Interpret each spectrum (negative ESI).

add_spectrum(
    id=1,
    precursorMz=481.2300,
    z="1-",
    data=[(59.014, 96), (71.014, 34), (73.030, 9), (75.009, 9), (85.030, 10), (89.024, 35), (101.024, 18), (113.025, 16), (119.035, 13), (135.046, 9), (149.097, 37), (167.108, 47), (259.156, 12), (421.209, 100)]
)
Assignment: Likely formula C19H34O10 ([M+CH3COO]-, ion C21H37O12-). (p = 0.96). CE 27.5.
Fragment ions: 59.014 C2H3O2-; 71.014 C3H3O2-; 73.030 C3H5O2-; 75.009 C2H3O3-; 85.030 C4H5O2-; 89.024 C3H5O3-; 101.024 C4H5O3-; 113.025 C5H5O3-; 119.035 C4H7O4-; 135.046 C8H7O2-; 149.097 C10H13O-; 167.108 C10H15O2-; 259.156 C13H23O5-; 421.209 C19H33O10- loss of C2H4O2

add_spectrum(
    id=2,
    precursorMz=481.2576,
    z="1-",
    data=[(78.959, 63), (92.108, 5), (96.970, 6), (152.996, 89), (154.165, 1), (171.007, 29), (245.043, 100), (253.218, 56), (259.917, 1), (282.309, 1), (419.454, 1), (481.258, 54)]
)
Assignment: LPG 16:1, C22H43O9P, [M-H]-; lysophosphatidylglycerol by its class-specific fragments. CE 27.5.
Fragment ions: 78.959 O3P-; 96.970 H2O4P-; 152.996 C3H6O5P-; 171.007 C3H8O6P-; 245.043 C6H14O8P-; 253.218 C16H29O2-; 481.258 C22H42O9P- (precursor)

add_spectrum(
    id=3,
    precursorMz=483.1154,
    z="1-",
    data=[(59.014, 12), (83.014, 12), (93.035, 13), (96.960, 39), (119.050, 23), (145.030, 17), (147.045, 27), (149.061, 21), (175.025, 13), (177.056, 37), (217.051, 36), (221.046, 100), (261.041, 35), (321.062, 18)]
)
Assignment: Likely formula C21H24O13 ([M-H]-, ion C21H23O13-). (p = 0.99). CE 27.5.
Fragment ions: 59.014 C2H3O2-; 83.014 C4H3O2-; 93.035 C6H5O-; 119.050 C8H7O-; 145.030 C9H5O2-; 147.045 C9H7O2-; 149.061 C9H9O2-; 175.025 C6H7O6-; 177.056 C10H9O3-; 217.051 C12H9O4-; 221.046 C11H9O5-; 261.041 C13H9O6-; 321.062 C15H13O8-

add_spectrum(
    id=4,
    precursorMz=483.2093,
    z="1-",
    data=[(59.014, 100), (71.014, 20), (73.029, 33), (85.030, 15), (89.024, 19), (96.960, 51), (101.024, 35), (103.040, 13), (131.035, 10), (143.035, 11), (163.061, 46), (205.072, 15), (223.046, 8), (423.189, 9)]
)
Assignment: Composition C20H35O13-; not identified further. (p = 0.97). CE 27.5.
Fragment ions: 59.014 C2H3O2-; 71.014 C3H3O2-; 73.029 C3H5O2-; 85.030 C4H5O2-; 89.024 C3H5O3-; 101.024 C4H5O3-; 103.040 C4H7O3-; 131.035 C5H7O4-; 143.035 C6H7O4-; 163.061 C6H11O5-; 205.072 C8H13O6-; 223.046 C7H11O8-; 423.189 C18H31O11- loss of C2H4O2

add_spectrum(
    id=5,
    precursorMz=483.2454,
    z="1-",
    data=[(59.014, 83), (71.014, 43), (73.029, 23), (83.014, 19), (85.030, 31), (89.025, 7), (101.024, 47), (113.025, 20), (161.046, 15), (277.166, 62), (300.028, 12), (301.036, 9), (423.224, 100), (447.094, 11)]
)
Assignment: Likely formula C19H36O10 ([M+CH3COO]-, ion C21H39O12-). Class: Fatty Acyls. (p = 0.93). CE 27.5.
Fragment ions: 59.014 C2H3O2-; 71.014 C3H3O2-; 73.029 C3H5O2-; 83.014 C4H3O2-; 85.030 C4H5O2-; 89.025 C3H5O3-; 101.024 C4H5O3-; 113.025 C5H5O3-; 161.046 C6H9O5-; 277.166 C13H25O6-; 423.224 C19H35O10- loss of C2H4O2

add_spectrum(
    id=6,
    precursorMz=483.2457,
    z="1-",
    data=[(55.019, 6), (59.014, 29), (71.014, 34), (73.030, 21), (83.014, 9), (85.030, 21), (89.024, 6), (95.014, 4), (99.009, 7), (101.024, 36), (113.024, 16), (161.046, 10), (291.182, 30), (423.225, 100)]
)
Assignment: Likely formula C19H36O10 ([M+CH3COO]-, ion C21H39O12-). Class: Fatty Acyls. (p = 0.91). CE 27.5.
Fragment ions: 55.019 C3H3O-; 59.014 C2H3O2-; 71.014 C3H3O2-; 73.030 C3H5O2-; 83.014 C4H3O2-; 85.030 C4H5O2-; 89.024 C3H5O3-; 95.014 C5H3O2-; 99.009 C4H3O3-; 101.024 C4H5O3-; 113.024 C5H5O3-; 161.046 C6H9O5-; 291.182 C14H27O6-; 423.225 C19H35O10- loss of C2H4O2
Structure candidates for C19H36O10 [M+CH3COO]-, most likely first: 0.10 CCCCCCCCOC1OC(COC2OCC(O)C(O)C2O)C(O)C(O)C1O; 0.90 not listed

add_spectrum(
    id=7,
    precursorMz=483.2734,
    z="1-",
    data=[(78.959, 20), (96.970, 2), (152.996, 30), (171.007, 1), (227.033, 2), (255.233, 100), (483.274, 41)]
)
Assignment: Level 3: LPG 16:0 | C22H45O9P | [M-H]-. CE 27.5.
Fragment ions: 78.959 O3P-; 152.996 C3H6O5P-; 255.233 C16H31O2-; 483.274 C22H44O9P- (precursor)

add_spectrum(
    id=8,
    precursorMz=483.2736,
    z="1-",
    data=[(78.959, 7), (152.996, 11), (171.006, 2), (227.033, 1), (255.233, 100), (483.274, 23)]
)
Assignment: lysophosphatidylglycerol; LPG 16:0; C22H45O9P; [M-H]-. The spectrum gives chain length, not branching or attachment site. CE 27.5.
Fragment ions: 78.959 O3P-; 152.996 C3H6O5P-; 255.233 C16H31O2-; 483.274 C22H44O9P- (precursor)

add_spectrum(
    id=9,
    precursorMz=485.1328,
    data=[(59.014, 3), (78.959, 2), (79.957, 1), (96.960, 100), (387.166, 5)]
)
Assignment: Not annotated. CE 27.5.

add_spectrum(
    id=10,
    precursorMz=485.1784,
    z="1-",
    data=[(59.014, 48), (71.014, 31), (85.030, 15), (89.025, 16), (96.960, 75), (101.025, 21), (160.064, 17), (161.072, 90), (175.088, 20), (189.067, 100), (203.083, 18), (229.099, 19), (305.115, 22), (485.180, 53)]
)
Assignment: Likely formula C21H30N2O11 ([M-H]-, ion C21H29N2O11-). (p = 0.92). CE 27.5.
Fragment ions: 59.014 C2H3O2-; 71.014 C3H3O2-; 85.030 C4H5O2-; 89.025 C3H5O3-; 101.025 C4H5O3-; 160.064 C9H8N2O-•; 161.072 C9H9N2O-; 175.088 C10H11N2O-; 189.067 C10H9N2O2-; 203.083 C11H11N2O2-; 229.099 C13H13N2O2-; 305.115 C15H17N2O5-; 485.180 C21H29N2O11- (precursor)

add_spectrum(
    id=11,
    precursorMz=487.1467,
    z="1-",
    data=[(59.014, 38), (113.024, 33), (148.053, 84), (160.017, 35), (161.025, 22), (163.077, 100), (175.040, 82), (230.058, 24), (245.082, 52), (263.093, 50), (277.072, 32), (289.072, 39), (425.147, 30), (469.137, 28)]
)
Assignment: Likely formula C21H28O13 ([M-H]-, ion C21H27O13-). (p = 0.99). CE 27.5.
Fragment ions: 59.014 C2H3O2-; 113.024 C5H5O3-; 148.053 C9H8O2-•; 161.025 C9H5O3-; 163.077 C10H11O2-; 175.040 C10H7O3-; 230.058 C13H10O4-•; 245.082 C14H13O4-; 263.093 C14H15O5-; 277.072 C14H13O6-; 289.072 C15H13O6-; 425.147 C20H25O10- loss of CH2O3; 469.137 C21H25O12- loss of H2O

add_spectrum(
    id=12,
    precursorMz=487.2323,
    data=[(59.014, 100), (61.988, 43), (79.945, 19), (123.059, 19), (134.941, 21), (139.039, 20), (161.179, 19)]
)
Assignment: No annotation. CE 27.5.

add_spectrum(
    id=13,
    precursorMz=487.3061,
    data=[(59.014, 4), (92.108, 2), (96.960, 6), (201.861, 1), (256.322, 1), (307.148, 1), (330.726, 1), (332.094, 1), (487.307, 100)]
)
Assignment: No annotation. CE 27.5.

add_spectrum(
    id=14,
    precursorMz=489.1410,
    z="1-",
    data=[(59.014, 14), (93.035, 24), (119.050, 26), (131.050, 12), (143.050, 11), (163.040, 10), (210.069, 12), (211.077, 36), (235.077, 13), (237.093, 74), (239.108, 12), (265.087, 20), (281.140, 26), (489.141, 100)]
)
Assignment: Likely formula C24H26O11 ([M-H]-, ion C24H25O11-). (p = 0.98). CE 27.5.
Fragment ions: 59.014 C2H3O2-; 93.035 C6H5O-; 119.050 C8H7O-; 131.050 C9H7O-; 143.050 C10H7O-; 163.040 C9H7O3-; 210.069 C14H10O2-•; 211.077 C14H11O2-; 235.077 C16H11O2-; 237.093 C16H13O2-; 239.108 C16H15O2-; 265.087 C17H13O3-; 489.141 C24H25O11- (precursor)

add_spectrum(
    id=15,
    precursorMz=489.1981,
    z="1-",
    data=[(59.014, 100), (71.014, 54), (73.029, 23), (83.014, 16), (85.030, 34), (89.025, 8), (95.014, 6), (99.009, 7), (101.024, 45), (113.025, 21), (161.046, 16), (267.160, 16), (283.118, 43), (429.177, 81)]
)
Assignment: Composition C22H33O12-; not identified further. Class: Organooxygen compounds. (p = 1.00). CE 27.5.
Fragment ions: 59.014 C2H3O2-; 71.014 C3H3O2-; 73.029 C3H5O2-; 83.014 C4H3O2-; 85.030 C4H5O2-; 89.025 C3H5O3-; 95.014 C5H3O2-; 99.009 C4H3O3-; 101.024 C4H5O3-; 113.025 C5H5O3-; 161.046 C6H9O5-; 267.160 C15H23O4-; 283.118 C14H19O6-; 429.177 C20H29O10- loss of C2H4O2

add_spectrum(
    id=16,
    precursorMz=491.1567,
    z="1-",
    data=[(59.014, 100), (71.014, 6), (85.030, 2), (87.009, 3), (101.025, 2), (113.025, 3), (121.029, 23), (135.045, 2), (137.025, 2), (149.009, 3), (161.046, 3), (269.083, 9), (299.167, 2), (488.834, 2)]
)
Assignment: Composition C24H27O11-; not identified further. (p = 0.94). CE 27.5.
Fragment ions: 59.014 C2H3O2-; 71.014 C3H3O2-; 121.029 C7H5O2-; 269.083 C16H13O4-

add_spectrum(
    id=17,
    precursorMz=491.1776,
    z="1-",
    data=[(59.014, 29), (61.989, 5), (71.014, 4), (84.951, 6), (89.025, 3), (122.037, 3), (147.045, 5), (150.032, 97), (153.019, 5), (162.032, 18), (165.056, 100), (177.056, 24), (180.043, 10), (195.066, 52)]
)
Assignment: Composition C21H31O13-; not identified further. (p = 0.94). CE 27.5.
Fragment ions: 59.014 C2H3O2-; 147.045 C9H7O2-; 150.032 C8H6O3-•; 153.019 C7H5O4-; 162.032 C9H6O3-•; 165.056 C9H9O3-; 177.056 C10H9O3-; 180.043 C9H8O4-•; 195.066 C10H11O4-

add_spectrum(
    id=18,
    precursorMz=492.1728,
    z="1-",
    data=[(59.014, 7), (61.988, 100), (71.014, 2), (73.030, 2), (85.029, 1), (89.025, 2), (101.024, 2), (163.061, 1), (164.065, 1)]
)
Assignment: Level 4: C20H30NO13-. CE 27.5.
Fragment ions: 59.014 C2H3O2-

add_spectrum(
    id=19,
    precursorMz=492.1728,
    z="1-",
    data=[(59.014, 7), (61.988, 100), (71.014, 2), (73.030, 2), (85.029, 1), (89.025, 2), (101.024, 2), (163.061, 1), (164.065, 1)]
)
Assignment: Level 4: C20H30NO13-. CE 27.5.
Fragment ions: 59.014 C2H3O2-

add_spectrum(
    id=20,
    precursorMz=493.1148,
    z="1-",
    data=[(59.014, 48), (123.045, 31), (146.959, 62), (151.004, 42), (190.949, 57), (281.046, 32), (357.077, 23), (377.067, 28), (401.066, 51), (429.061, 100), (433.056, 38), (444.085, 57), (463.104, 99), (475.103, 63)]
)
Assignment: Ion formula probably C26H21O10-. (p = 0.83). CE 27.5.
Fragment ions: 59.014 C2H3O2-; 123.045 C7H7O2-; 281.046 C16H9O5-; 357.077 C22H13O5-; 377.067 C21H13O7-; 401.066 C23H13O7- loss of C3H8O3; 429.061 C24H13O8- loss of C2H8O2; 433.056 C23H13O9- loss of C3H8O; 444.085 C25H16O8-•; 463.104 C25H19O9- loss of CH2O; 475.103 C26H19O9- loss of H2O

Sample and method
Species named by the depositors: Cercis glabra
Mass spectrometer: Q Exactive
Data set: Reference metabolome of Cercis glabra, several tissues, redundant spectra removed
